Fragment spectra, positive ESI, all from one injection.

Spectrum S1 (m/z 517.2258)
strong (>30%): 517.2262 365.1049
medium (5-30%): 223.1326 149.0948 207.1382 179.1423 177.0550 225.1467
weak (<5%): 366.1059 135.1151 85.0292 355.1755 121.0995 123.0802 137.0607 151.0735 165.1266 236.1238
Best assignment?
Likely formula C22H38O12 ([M+Na]+, ion C22H38NaO12+). RT = 3.6 min.
Assigned peaks: 85.0292 C4H5O2+; 123.0802 C8H11O+; 151.0735 C7H12NaO2+; 165.1266 C11H17O+; 177.0550 C10H9O3+; 179.1423 C12H19O+; 207.1382 C13H19O2+; 223.1326 C13H19O3+; 225.1467 C11H22NaO3+; 355.1755 C18H27O7+; 365.1049 C12H22NaO11+; 517.2262 C22H38NaO12+ precursor

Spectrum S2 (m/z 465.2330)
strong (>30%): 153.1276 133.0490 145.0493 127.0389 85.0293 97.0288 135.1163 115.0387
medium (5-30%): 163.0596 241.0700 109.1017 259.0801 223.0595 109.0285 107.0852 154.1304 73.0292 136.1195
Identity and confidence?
Likely formula C21H36O11 ([M+H]+, ion C21H37O11+). RT = 3.8 min.
Assigned peaks: 73.0292 C3H5O2+; 85.0293 C4H5O2+; 97.0288 C5H5O2+; 107.0852 C8H11+; 109.0285 C6H5O2+; 109.1017 C8H13+; 115.0387 C5H7O3+; 127.0389 C6H7O3+; 133.0490 C5H9O4+; 135.1163 C10H15+; 145.0493 C6H9O4+; 153.1276 C10H17O+; 163.0596 C6H11O5+; 223.0595 C11H11O5+; 241.0700 C11H13O6+; 259.0801 C11H15O7+

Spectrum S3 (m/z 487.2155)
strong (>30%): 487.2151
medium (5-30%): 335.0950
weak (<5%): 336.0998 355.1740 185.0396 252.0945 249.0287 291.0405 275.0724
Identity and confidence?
Likely formula C21H36O11 ([M+Na]+, ion C21H36NaO11+). RT = 3.8 min.
Assigned peaks: 335.0950 C11H20NaO10+; 355.1740 C18H27O7+; 487.2151 C21H36NaO11+ precursor

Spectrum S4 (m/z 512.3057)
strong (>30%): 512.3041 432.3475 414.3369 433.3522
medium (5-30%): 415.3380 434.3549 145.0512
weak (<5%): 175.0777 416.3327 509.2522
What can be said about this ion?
Likely formula C27H45NO6S ([M+H]+, ion C27H46NO6S+). Likely class: Steroids and steroid derivatives. RT = 4.0 min.
Ranked candidates for C27H45NO6S [M+H]+: CC1CCC2N(C1)CC1C3CC4C(CC(O)C5CC(OS(=O)(=O)O)CCC54C)C3CCC1C2(C)O (in silico) 15%; something else 85%
Assigned peaks: 175.0777 C8H15O2S+; 414.3369 C27H44NO2+; 432.3475 C27H46NO3+; 512.3041 C27H46NO6S+ precursor

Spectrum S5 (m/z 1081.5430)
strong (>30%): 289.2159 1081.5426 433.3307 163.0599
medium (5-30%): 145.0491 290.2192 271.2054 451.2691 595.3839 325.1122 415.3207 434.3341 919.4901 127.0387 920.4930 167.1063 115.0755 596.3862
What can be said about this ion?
Level 3: related to the [M+H-H2O]+ ion of Tomatoside A, CC(CCC1(O)OC2CC3C4CCC5CC(OC6OC(CO)C(OC7OC(CO)C(O)C(O)C7OC7OC(CO)C(O)C(O)C7O)C(O)C6O)CCC5(C)C4CCC3(C)C2C1C)COC1OC(CO)C(O)C(O)C1O, with +O (+15.9949 Da). 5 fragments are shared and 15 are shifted. Ion formula C51H85O24+. Treat the relationship as a lead only. RT = 4.2 min.
Assigned peaks: 115.0755 C6H11O2+; 145.0491 C6H9O4+; 163.0599 C6H11O5+; 167.1063 C10H15O2+; 289.2159 C19H29O2+; 325.1122 C12H21O10+; 433.3307 C27H45O4+; 451.2691 C25H39O7+; 595.3839 C33H55O9+; 1081.5426 C51H85O24+ precursor

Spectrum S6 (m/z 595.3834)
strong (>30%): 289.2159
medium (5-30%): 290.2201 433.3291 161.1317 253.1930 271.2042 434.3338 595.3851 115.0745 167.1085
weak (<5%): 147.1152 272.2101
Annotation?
Likely formula C33H54O9 ([M+H]+, ion C33H55O9+). Likely class: Steroids and steroid derivatives. RT = 4.2 min.
Assigned peaks: 115.0745 C6H11O2+; 161.1317 C12H17+; 289.2159 C19H29O2+; 595.3851 C33H55O9+ precursor

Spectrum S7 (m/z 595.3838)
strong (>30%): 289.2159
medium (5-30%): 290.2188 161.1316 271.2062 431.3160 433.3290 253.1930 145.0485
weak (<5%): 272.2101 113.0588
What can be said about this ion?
Likely formula C33H54O9 ([M+H]+, ion C33H55O9+). Likely class: Steroids and steroid derivatives. RT = 4.2 min.
Assigned peaks: 113.0588 C6H9O2+; 145.0485 C6H9O4+; 161.1316 C12H17+; 271.2062 C19H27O+; 289.2159 C19H29O2+; 431.3160 C27H43O4+

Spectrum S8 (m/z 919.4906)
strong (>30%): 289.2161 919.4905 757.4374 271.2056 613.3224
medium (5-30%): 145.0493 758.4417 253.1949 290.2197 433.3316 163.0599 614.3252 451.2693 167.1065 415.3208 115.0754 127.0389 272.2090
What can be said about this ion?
Composition C45H75O19+; not identified further. Likely class: Steroids and steroid derivatives. RT = 4.3 min.
Assigned peaks: 115.0754 C6H11O2+; 127.0389 C6H7O3+; 145.0493 C6H9O4+; 163.0599 C6H11O5+; 167.1065 C10H15O2+; 253.1949 C19H25+; 271.2056 C19H27O+; 289.2161 C19H29O2+; 415.3208 C27H43O3+; 433.3316 C27H45O4+; 451.2693 C25H39O7+; 613.3224 C31H49O12+; 757.4374 C39H65O14+; 919.4905 C45H75O19+ precursor

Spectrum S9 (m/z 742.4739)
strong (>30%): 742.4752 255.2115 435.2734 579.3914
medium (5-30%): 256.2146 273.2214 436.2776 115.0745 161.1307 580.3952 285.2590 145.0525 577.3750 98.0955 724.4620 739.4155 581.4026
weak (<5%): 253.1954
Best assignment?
Composition C39H68NO12+; not identified further. RT = 4.5 min.
Assigned peaks: 115.0745 C6H11O2+; 253.1954 C19H25+; 255.2115 C19H27+; 273.2214 C19H29O+; 435.2734 C25H39O6+; 577.3750 C33H53O8+; 579.3914 C36H53NO5+•; 581.4026 C33H57O8+; 724.4620 C39H66NO11+; 742.4752 C39H68NO12+ precursor

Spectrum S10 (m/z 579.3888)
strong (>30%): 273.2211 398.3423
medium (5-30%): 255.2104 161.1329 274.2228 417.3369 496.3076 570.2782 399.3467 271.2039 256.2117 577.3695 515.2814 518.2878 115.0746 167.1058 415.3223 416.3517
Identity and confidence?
Composition C33H55O8+; not identified further. Likely class: Steroids and steroid derivatives. RT = 4.6 min.
Ranked candidates: Asparagoside B, CC(CCC1(O)OC2CC3C4CCC5CC(O)CCC5(C)C4CCC3(C)C2C1C)COC1OC(CO)C(O)C(O)C1O as [M+H-H2O]+ 11%; CC1=C(CCC(C)COC2OC(CO)C(O)C(O)C2O)OC2CC3C4CCC5CC(O)CCC5(C)C4CCC3(C)C12 as [M+H]+ (in silico) 4%; Timosaponin a1, CC1CCC2(OC1)OC1CC3C4CCC5CC(OC6OC(CO)C(O)C(O)C6O)CCC5(C)C4CCC3(C)C1C2C as [M+H]+ 4%; CC1=C(CCC(C)COC(OC=CO)C(O)C(O)CO)OC2CC3C4CCC5CC(O)CCC5(C)C4CCC3(C)C12 as [M+H]+ 3%; something else 78%
Assigned peaks: 115.0746 C6H11O2+; 161.1329 C12H17+; 167.1058 C10H15O2+; 255.2104 C19H27+; 273.2211 C19H29O+; 417.3369 C27H45O3+

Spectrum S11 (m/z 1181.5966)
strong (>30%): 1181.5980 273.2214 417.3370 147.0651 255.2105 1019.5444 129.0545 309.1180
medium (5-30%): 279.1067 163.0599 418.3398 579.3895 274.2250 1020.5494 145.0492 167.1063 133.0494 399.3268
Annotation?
Composition C56H93O26+; not identified further. Likely class: Steroids and steroid derivatives. RT = 4.7 min.
Assigned peaks: 129.0545 C6H9O3+; 133.0494 C5H9O4+; 145.0492 C6H9O4+; 147.0651 C6H11O4+; 163.0599 C6H11O5+; 167.1063 C10H15O2+; 255.2105 C19H27+; 273.2214 C19H29O+; 279.1067 C11H19O8+; 309.1180 C12H21O9+; 399.3268 C27H43O2+; 417.3370 C27H45O3+; 1019.5444 C50H83O21+; 1181.5980 C56H93O26+ precursor

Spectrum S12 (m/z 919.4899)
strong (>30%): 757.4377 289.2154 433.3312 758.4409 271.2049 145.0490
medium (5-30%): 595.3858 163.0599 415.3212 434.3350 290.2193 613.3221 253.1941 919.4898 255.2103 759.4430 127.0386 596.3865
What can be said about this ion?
Composition C45H75O19+; not identified further. Likely class: Steroids and steroid derivatives. RT = 4.8 min.
Assigned peaks: 127.0386 C6H7O3+; 145.0490 C6H9O4+; 163.0599 C6H11O5+; 253.1941 C19H25+; 255.2103 C19H27+; 271.2049 C19H27O+; 289.2154 C19H29O2+; 415.3212 C27H43O3+; 433.3312 C27H45O4+; 595.3858 C33H55O9+; 613.3221 C31H49O12+; 757.4377 C39H65O14+; 919.4898 C45H75O19+ precursor

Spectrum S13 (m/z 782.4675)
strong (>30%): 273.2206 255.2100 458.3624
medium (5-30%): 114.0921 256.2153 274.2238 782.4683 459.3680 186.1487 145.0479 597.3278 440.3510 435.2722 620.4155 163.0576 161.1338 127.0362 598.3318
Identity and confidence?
Likely formula C41H67NO13 ([M+H]+, ion C41H68NO13+). Likely class: Steroids and steroid derivatives. RT = 5.0 min.
Ranked candidates for C41H67NO13 [M+H]+: CC(=O)N1CC(C)CCC12OC1CC3C4CCC5CC(OC6OC(CO)C(OC7OC(CO)C(O)C(O)C7O)C(O)C6O)CCC5(C)C4CCC3(C)C1C2C (in silico) 17%; something else 83%
Assigned peaks: 114.0921 C6H12NO+; 186.1487 C10H20NO2+; 255.2100 C19H27+; 273.2206 C19H29O+; 435.2722 C25H39O6+; 440.3510 C29H46NO2+; 458.3624 C29H48NO3+; 597.3278 C31H49O11+; 620.4155 C35H58NO8+; 782.4683 C41H68NO13+ precursor

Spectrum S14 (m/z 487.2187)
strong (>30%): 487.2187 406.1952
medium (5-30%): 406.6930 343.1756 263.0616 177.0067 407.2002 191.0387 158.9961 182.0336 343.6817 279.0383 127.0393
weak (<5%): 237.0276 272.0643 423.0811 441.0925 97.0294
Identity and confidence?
Unknown. RT = 5.2 min

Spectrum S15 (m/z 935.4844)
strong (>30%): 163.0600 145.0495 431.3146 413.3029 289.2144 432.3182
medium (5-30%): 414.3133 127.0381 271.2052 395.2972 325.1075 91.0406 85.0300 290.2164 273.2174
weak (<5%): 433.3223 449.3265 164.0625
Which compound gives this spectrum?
Composition C45H75O20+; not identified further. Likely class: Steroids and steroid derivatives. RT = 5.3 min.
Assigned peaks: 127.0381 C6H7O3+; 145.0495 C6H9O4+; 163.0600 C6H11O5+; 271.2052 C19H27O+; 325.1075 C19H17O5+; 414.3133 C27H42O3+•; 431.3146 C27H43O4+; 449.3265 C27H45O5+

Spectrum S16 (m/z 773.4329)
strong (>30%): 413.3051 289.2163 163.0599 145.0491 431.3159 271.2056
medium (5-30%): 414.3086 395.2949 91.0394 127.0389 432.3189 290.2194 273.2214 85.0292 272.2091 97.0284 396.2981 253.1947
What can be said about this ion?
Composition C39H65O15+; not identified further. Likely class: Steroids and steroid derivatives. RT = 5.3 min.
Assigned peaks: 85.0292 C4H5O2+; 91.0394 C3H7O3+; 97.0284 C5H5O2+; 127.0389 C6H7O3+; 145.0491 C6H9O4+; 163.0599 C6H11O5+; 253.1947 C19H25+; 271.2056 C19H27O+; 273.2214 C19H29O+; 289.2163 C19H29O2+; 395.2949 C27H39O2+; 413.3051 C27H41O3+; 431.3159 C27H43O4+

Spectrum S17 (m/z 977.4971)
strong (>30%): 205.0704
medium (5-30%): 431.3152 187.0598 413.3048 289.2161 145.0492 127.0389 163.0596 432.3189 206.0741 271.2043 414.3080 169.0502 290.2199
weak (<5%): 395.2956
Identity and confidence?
Composition C47H77O21+; not identified further. Likely class: Steroids and steroid derivatives. RT = 5.4 min.
Assigned peaks: 127.0389 C6H7O3+; 145.0492 C6H9O4+; 163.0596 C6H11O5+; 169.0502 C8H9O4+; 187.0598 C8H11O5+; 205.0704 C8H13O6+; 289.2161 C19H29O2+; 395.2956 C27H39O2+; 413.3048 C27H41O3+; 431.3152 C27H43O4+

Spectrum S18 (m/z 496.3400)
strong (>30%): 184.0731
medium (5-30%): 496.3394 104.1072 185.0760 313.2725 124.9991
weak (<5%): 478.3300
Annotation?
lysophosphatidylcholine; LPC 16:0; C24H50NO7P; [M+H]+. RT = 7.0 min.
Assigned peaks: 104.1072 C5H14NO+; 124.9991 C2H6O4P+; 184.0731 C5H15NO4P+; 313.2725 C19H37O3+; 478.3300 C24H49NO6P+; 496.3394 C24H51NO7P+ precursor

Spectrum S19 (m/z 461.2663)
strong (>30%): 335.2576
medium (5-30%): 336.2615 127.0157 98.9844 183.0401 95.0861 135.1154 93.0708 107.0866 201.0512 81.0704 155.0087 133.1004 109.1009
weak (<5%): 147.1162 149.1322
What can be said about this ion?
Likely formula C23H41O7P ([M+H]+, ion C23H42O7P+). Likely class: Glycerophospholipids. RT = 7.1 min.
Ranked candidates for C23H41O7P [M+H]+: CCC=CCC=CCC=CCCCCCCCC(=O)OCC(O)COP(=O)(O)OCC 44%; CCC=CCC=CCC=CCCCCCCCC(=O)OC(CO)COP(=O)(O)OCC (in silico) 4%; something else 52%
Assigned peaks: 81.0704 C6H9+; 93.0708 C7H9+; 95.0861 C7H11+; 98.9844 H4O4P+; 109.1009 C8H13+; 127.0157 C2H8O4P+; 133.1004 C10H13+; 147.1162 C11H15+; 149.1322 C11H17+; 201.0512 C5H14O6P+; 335.2576 C21H35O3+

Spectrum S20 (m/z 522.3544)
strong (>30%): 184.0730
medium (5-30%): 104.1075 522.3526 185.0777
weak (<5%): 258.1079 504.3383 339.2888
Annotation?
Level 3: LPC 18:1 | C26H52NO7P | [M+H]+. RT = 7.2 min.
Assigned peaks: 104.1075 C5H14NO+; 184.0730 C5H15NO4P+; 339.2888 C21H39O3+; 522.3526 C26H53NO7P+ precursor

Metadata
Source given for the study: food metagenome
Acquired on: maXis
Preparation in this study: Food samples extracted following Global FoodOmics protocol; analysed by untargeted LC-MS/MS on a maXis qTOF instrument; injection volume and dilution vary.
This injection: material: ground cherry; method: dilution 1x
Study: GFOP - subsets - Qemistree
